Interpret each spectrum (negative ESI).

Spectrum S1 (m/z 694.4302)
634.410/100 (C32H61NO9P-)
694.431/63 (C34H65NO11P- (precursor))
171.103/58 (C9H15O3-)
255.233/27 (C16H31O2-)
648.425/6 (C33H63NO9P-)
480.309/3
185.118/2
168.043/2
-> Ion formula C34H65NO11P-; adduct and structure open. Class: Glycerophospholipids.

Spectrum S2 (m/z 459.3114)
459.312/100 (C28H43O5- (precursor))
339.269/12 (C24H35O-)
441.300/5 (C28H41O4-)
423.103/5
397.310/5 (C27H41O2-)
-> Likely formula C28H44O5 ([M-H]-, ion C28H43O5-).
Chance of each structure for C28H44O5 [M-H]-: C=C1C(=CC=C2CCCC3(C)C2CCC3C(C)C(CCC(C)(C)O)C(=O)O)CC(O)CC1O (0.21); C=C1CCC(O)CC1=CC=C1CCCC2(C)C1CCC2C(C)C(CC(O)C(C)(C)O)C(=O)O (0.08); other (0.71)

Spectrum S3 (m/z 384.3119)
384.312/100 (C22H42NO4- (precursor))
340.286/49 (C20H38NO3-)
74.025/37 (C2H4NO2-)
322.275/16 (C20H36NO2-)
294.280/10 (C19H36NO-)
296.297/4 (C19H38NO-)
-> Ion formula C22H42NO4-; adduct and structure open.

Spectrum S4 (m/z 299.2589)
299.259/100 (C18H35O3- (precursor))
253.254/47 (C17H33O-)
251.238/7 (C17H31O-)
225.225/2
249.223/1
281.248/1
-> Ion formula C18H35O3-; adduct and structure open. Class: Fatty Acyls.

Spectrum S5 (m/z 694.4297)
634.409/100 (C32H61NO9P-)
694.433/65 (C34H65NO11P- (precursor))
171.103/63 (C9H15O3-)
255.233/30 (C16H31O2-)
648.425/7 (C33H63NO9P-)
579.330/3
480.310/3
185.118/3
-> Ion formula C34H65NO11P-; adduct and structure open.

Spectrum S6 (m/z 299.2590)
299.259/100 (C18H35O3- (precursor))
253.254/47 (C17H33O-)
251.238/7 (C17H31O-)
225.223/2 (C15H29O-)
249.221/2
-> Ion formula C18H35O3-; adduct and structure open. Class: Fatty Acyls.

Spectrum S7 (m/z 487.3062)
487.307/100 (C29H43O6- (precursor))
341.249/13 (C23H33O2-)
137.061/8 (C8H9O2-)
121.066/2 (C8H9O-)
393.280/2 (C27H37O2-)
-> Ion formula C29H43O6-; adduct and structure open.
Chance of each structure for C29H44O6 [M-H]-: antcin K, C=C(CCC(C)C1CCC2C3=C(C(=O)CC21C)C1(C)CCC(O)C(C)(O)C1CC3O)C(C)C(=O)O (0.13); other (0.87)

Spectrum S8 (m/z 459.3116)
459.312/100 (C28H43O5- (precursor))
339.270/14 (C24H35O-)
441.302/6 (C28H41O4-)
423.104/6
397.311/6 (C27H41O2-)
-> Likely formula C28H44O5 ([M-H]-, ion C28H43O5-).
Chance of each structure for C28H44O5 [M-H]-: C=C1C(=CC=C2CCCC3(C)C2CCC3C(C)C(CCC(C)(C)O)C(=O)O)CC(O)CC1O (0.21); C=C1CCC(O)CC1=CC=C1CCCC2(C)C1CCC2C(C)C(CC(O)C(C)(C)O)C(=O)O (0.08); other (0.71)

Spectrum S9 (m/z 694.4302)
634.409/100 (C32H61NO9P-)
694.433/75 (C34H65NO11P- (precursor))
171.103/62 (C9H15O3-)
255.233/31 (C16H31O2-)
279.233/8 (C18H31O2-)
648.426/6 (C33H63NO9P-)
-> Ion formula C34H65NO11P-; adduct and structure open.

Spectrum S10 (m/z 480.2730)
480.273/100 (C22H43NO8P- (precursor))
255.233/61 (C16H31O2-)
152.996/13 (C3H6O5P-)
224.033/5 (C6H11NO6P-)
-> Likely formula C22H44NO8P ([M-H]-, ion C22H43NO8P-).
Chance of each structure for C22H44NO8P [M-H]-: CCCCCCCCCCCCCCCC(=O)OCC(O)COP(=O)(O)OCCNC=O (in silico) (0.10); CCCCCCCCCCCCCCCC(=O)OCC(COP(=O)(O)OCCN)OC=O (in silico) (0.07); other (0.83)

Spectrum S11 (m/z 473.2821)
473.283/100 (C28H42O4P- (precursor))
205.160/21 (C14H21O-)
457.251/13 (C27H38O4P-)
409.311/2
78.959/2 (O3P-)
-> Likely formula C28H43O4P ([M-H]-, ion C28H42O4P-).
Chance of each structure for C28H43O4P [M-H]-: bis(2,4-ditert-butylphenyl) hydrogen phosphate, CC(C)(C)c1ccc(OP(=O)(O)Oc2ccc(C(C)(C)C)cc2C(C)(C)C)c(C(C)(C)C)c1 (0.44); bis(3,5-ditert-butyl-4-hydroxyphenyl)phosphinic acid, CC(C)(C)c1cc(P(=O)(O)c2cc(C(C)(C)C)c(O)c(C(C)(C)C)c2)cc(C(C)(C)C)c1O (0.11); bis(3,5-ditert-butylphenyl) hydrogen phosphate, CC(C)(C)c1cc(OP(=O)(O)Oc2cc(C(C)(C)C)cc(C(C)(C)C)c2)cc(C(C)(C)C)c1 (0.04); other (0.41)

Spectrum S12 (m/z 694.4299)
171.103/100 (C9H15O3-)
634.410/57 (C32H61NO9P-)
78.959/43 (O3P-)
255.233/39 (C16H31O2-)
480.311/5 (C23H47NO7P-)
579.330/4 (C28H52O10P-)
152.996/4 (C3H6O5P-)
185.118/4
125.097/3
168.044/3
127.113/3
648.425/2
-> Ion formula C34H65NO11P-; adduct and structure open.

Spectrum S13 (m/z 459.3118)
459.312/100 (C28H43O5- (precursor))
339.269/46 (C24H35O-)
367.264/11 (C25H35O2-)
341.286/9 (C24H37O-)
343.264/8 (C23H35O2-)
397.313/8
441.301/8 (C28H41O4-)
315.269/7 (C22H35O-)
-> Likely formula C28H44O5 ([M-H]-, ion C28H43O5-).

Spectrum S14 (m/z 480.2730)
480.274/100 (C22H43NO8P- (precursor))
255.233/66 (C16H31O2-)
152.996/14 (C3H6O5P-)
224.033/5 (C6H11NO6P-)
78.959/4 (O3P-)
-> Likely formula C22H44NO8P ([M-H]-, ion C22H43NO8P-). Class: Glycerophospholipids.
Chance of each structure for C22H44NO8P [M-H]-: CCCCCCCCCCCCCCCC(=O)OCC(O)COP(=O)(O)OCCNC=O (in silico) (0.10); CCCCCCCCCCCCCCCC(=O)OCC(COP(=O)(O)OCCN)OC=O (in silico) (0.07); other (0.83)

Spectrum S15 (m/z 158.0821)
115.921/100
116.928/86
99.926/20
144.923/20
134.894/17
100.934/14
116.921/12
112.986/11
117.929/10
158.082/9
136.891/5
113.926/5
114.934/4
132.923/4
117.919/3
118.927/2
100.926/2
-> Unassigned.

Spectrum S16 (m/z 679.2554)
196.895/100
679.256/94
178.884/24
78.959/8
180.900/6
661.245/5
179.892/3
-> Unknown.

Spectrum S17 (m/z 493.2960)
493.296/100 (C31H41O5- (precursor))
449.306/36 (C30H41O3-)
91.055/28 (C7H7-)
405.316/24 (C29H41O-)
273.223/6 (C19H29O-)
-> Likely formula C31H42O5 ([M-H]-, ion C31H41O5-).

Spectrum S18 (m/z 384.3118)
384.312/100 (C22H42NO4- (precursor))
340.286/48 (C20H38NO3-)
74.025/36 (C2H4NO2-)
322.275/17 (C20H36NO2-)
294.280/9 (C19H36NO-)
296.295/3 (C19H38NO-)
-> Ion formula C22H42NO4-; adduct and structure open. Class: Carboxylic acids and derivatives.

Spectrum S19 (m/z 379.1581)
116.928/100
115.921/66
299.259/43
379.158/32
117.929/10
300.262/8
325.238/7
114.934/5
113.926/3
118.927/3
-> Not annotated.

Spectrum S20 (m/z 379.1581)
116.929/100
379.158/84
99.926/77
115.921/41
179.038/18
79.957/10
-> No annotation.

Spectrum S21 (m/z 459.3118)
459.312/100 (C28H43O5- (precursor))
339.269/13 (C24H35O-)
423.104/6
441.300/6
397.312/5 (C27H41O2-)
421.107/4
-> Likely formula C28H44O5 ([M-H]-, ion C28H43O5-).
Chance of each structure for C28H44O5 [M-H]-: C=C1C(=CC=C2CCCC3(C)C2CCC3C(C)C(CCC(C)(C)O)C(=O)O)CC(O)CC1O (0.21); C=C1CCC(O)CC1=CC=C1CCCC2(C)C1CCC2C(C)C(CC(O)C(C)(C)O)C(=O)O (0.08); other (0.71)

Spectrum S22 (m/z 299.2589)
299.259/100 (C18H35O3- (precursor))
253.254/26 (C17H33O-)
251.239/1
281.249/1
-> Ion formula C18H35O3-; adduct and structure open.

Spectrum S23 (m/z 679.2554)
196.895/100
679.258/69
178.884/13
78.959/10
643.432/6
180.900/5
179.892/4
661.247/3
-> No annotation.

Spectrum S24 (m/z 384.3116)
384.312/100 (C22H42NO4- (precursor))
340.286/44 (C20H38NO3-)
74.025/34 (C2H4NO2-)
322.275/16 (C20H36NO2-)
294.280/8 (C19H36NO-)
296.295/3 (C19H38NO-)
-> Ion formula C22H42NO4-; adduct and structure open.

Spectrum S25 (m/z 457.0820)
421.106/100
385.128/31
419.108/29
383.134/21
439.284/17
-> Not annotated.

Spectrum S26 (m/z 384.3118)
384.312/100 (C22H42NO4- (precursor))
340.286/41 (C20H38NO3-)
74.025/31 (C2H4NO2-)
322.275/15 (C20H36NO2-)
294.280/8 (C19H36NO-)
296.296/3 (C19H38NO-)
118.051/2 (C4H8NO3-)
322.312/2
-> Ion formula C22H42NO4-; adduct and structure open. Class: Carboxylic acids and derivatives.

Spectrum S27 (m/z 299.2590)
299.259/100 (C18H35O3- (precursor))
253.254/38 (C17H33O-)
251.238/6 (C17H31O-)
225.222/2 (C15H29O-)
-> Ion formula C18H35O3-; adduct and structure open.

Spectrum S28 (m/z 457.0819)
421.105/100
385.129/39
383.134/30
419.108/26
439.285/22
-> Unassigned.

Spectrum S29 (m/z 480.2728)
480.273/100 (C22H43NO8P- (precursor))
255.233/65 (C16H31O2-)
152.996/14 (C3H6O5P-)
224.033/5 (C6H11NO6P-)
78.959/3 (O3P-)
-> Likely formula C22H44NO8P ([M-H]-, ion C22H43NO8P-).
Chance of each structure for C22H44NO8P [M-H]-: CCCCCCCCCCCCCCCC(=O)OCC(O)COP(=O)(O)OCCNC=O (in silico) (0.10); CCCCCCCCCCCCCCCC(=O)OCC(COP(=O)(O)OCCN)OC=O (in silico) (0.07); other (0.83)
